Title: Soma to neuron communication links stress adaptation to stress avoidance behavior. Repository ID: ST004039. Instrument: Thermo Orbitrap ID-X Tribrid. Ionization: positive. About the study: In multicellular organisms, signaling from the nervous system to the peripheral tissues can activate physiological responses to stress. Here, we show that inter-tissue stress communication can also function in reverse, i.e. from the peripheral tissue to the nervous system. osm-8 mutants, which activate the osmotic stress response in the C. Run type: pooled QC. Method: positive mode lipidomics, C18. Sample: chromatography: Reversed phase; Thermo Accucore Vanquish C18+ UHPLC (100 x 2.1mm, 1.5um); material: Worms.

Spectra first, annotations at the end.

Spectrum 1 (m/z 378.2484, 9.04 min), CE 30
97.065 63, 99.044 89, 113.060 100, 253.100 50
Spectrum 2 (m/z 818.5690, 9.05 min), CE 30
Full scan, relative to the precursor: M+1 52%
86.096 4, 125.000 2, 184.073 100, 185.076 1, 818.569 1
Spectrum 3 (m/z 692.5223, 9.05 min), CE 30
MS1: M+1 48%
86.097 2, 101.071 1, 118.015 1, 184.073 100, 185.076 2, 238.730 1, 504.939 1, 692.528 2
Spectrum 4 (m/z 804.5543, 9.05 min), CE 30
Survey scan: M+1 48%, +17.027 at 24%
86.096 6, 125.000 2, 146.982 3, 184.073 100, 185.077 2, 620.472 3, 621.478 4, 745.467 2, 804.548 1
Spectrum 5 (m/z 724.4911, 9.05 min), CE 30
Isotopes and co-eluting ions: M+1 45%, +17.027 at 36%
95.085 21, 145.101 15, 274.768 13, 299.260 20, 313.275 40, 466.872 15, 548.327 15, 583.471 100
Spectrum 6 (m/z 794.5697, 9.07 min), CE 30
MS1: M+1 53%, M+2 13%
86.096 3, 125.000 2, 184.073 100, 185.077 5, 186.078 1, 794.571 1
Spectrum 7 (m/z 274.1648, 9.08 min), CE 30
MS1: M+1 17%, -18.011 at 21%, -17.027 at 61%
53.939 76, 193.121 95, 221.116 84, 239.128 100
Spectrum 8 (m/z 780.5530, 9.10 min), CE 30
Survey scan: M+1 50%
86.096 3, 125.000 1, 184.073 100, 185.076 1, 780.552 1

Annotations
1 (378.2484): Ion formula C18H36NO7+; adduct and structure open.
2 (818.5690): Ion C47H81NO8P+, likely [M+H]+ of C47H80NO8P; structure open.
3 (692.5223): phosphatidylcholine; PC 29:0; C37H74NO8P; [M+H]+.
4 (804.5543): [M+H]+ of PC 38:7, C46H78NO8P.
5 (724.4911): PE 35:5, C40H70NO8P, [M+H]+; phosphatidylethanolamine by its class-specific fragments.
6 (794.5697): Ion formula C45H81NO8P+; adduct and structure open. Likely class: Glycerophospholipids.
7 (274.1648): Ion formula C13H24NO5+; adduct and structure open.
8 (780.5530): Ion C44H79NO8P+, likely [M+H]+ of C44H78NO8P; structure open. Likely class: Glycerophospholipids.
